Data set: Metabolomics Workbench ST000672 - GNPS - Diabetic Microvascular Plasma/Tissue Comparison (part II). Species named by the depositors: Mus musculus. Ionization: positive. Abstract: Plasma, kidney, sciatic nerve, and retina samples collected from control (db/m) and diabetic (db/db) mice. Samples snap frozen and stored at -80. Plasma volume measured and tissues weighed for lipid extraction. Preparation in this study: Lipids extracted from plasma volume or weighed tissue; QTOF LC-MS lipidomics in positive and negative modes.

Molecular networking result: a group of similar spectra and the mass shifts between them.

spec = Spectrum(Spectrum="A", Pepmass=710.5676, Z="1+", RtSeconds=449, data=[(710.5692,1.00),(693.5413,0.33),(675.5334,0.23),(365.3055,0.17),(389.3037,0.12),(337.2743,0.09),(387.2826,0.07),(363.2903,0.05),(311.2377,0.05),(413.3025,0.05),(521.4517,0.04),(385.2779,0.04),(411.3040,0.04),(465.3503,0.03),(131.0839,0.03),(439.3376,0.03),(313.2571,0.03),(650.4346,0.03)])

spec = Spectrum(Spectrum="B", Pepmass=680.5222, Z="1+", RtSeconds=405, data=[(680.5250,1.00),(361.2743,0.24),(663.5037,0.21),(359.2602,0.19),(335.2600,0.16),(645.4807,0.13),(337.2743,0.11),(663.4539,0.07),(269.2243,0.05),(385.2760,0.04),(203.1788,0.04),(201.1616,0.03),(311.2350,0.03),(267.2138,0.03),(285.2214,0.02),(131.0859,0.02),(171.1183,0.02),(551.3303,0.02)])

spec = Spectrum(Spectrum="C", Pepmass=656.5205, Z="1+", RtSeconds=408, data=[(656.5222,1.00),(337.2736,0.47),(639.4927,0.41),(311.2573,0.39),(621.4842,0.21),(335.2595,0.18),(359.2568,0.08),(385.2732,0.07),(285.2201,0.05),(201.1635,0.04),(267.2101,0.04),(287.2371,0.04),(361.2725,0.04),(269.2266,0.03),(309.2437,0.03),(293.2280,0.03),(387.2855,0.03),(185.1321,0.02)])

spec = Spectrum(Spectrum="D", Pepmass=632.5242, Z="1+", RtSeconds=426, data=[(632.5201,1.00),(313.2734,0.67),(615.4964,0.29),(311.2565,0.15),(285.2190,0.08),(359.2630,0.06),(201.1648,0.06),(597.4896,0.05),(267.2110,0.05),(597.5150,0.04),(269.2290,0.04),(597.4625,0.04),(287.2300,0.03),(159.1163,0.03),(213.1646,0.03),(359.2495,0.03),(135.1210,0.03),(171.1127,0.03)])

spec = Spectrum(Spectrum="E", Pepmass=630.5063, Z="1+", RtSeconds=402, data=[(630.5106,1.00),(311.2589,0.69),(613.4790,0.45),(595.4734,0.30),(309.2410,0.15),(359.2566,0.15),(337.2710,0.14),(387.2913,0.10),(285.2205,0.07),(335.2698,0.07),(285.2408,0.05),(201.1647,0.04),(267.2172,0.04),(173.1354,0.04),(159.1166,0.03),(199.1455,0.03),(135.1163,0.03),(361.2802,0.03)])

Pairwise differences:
C = E +C2H2 (26.0142)
B = C +C2 (24.0017)
C = D +C2 (23.9963)
A = C +C4H6 (54.0471)

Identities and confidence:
C: [M+NH4]+ of DG 38:7, C41H66O5 (rule-based lipid annotation).
E: [M+NH4]+ of DG 16:1_20:5, C39H64O5 (rule-based lipid annotation).
B: C43H70NO5+; most likely C43H66O5 as [M+NH4]+. No structure assigned.
D: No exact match. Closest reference: DG 36:6 ([M+NH4]+ 630.5092), shifted by +2.0157 (+H2). Ion C39H70NO5+, neutral C39H66O5. Treat the relationship as a lead only.
A: Peaks explained: 693.5413 C45H73O5+, 675.5334 C45H71O4+. Lipid: DG 42:8 (C45H72O5, [M+NH4]+). Sum composition; the individual chains are not resolved.
